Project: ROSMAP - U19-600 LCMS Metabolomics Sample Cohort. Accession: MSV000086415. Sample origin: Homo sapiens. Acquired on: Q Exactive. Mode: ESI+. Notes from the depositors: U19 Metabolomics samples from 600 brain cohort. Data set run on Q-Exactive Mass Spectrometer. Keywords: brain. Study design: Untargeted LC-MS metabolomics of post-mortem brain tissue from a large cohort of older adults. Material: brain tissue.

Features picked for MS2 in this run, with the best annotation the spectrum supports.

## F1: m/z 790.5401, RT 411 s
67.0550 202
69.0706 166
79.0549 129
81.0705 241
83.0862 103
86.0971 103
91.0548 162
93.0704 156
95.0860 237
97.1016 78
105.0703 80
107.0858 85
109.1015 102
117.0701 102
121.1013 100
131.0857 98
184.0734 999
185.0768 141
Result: Ion formula C45H77NO8P+; adduct and structure open. Class: Glycerophospholipids.
Assigned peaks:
67.0550 C5H7+
69.0706 C5H9+
79.0549 C6H7+
81.0705 C6H9+
83.0862 C6H11+
86.0971 C5H12N+
91.0548 C7H7+
93.0704 C7H9+
95.0860 C7H11+
97.1016 C7H13+
105.0703 C8H9+
107.0858 C8H11+
109.1015 C8H13+
117.0701 C9H9+
121.1013 C9H13+
131.0857 C10H11+
184.0734 C5H15NO4P+

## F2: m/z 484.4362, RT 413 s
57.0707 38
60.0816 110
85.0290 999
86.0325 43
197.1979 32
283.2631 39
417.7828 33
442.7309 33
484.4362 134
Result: Ion formula C29H58NO4+; adduct and structure open. Class: Fatty Acyls.
Assigned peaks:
60.0816 C3H10N+
85.0290 C4H5O2+
484.4362 C29H58NO4+ precursor

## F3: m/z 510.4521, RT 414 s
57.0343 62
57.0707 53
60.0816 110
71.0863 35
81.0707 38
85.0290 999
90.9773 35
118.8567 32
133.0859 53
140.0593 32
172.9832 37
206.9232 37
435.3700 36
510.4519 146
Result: Ion formula C31H60NO4+; adduct and structure open. Class: Fatty Acyls.
Assigned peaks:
57.0343 C3H5O+
57.0707 C4H9+
60.0816 C3H10N+
85.0290 C4H5O2+
510.4519 C31H60NO4+ precursor

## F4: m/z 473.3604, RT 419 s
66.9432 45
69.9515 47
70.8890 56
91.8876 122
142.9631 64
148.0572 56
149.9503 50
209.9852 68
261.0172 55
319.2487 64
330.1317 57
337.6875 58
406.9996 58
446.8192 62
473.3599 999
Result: Unassigned.

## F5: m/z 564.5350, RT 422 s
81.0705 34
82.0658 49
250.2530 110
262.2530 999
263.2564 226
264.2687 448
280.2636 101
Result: ceramide; Cer 36:2;O2; C36H69NO3; [M+H]+.
Assigned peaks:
82.0658 C5H8N+
250.2530 C17H32N+
262.2530 C18H32N+
264.2687 C18H34N+
280.2636 C18H34NO+
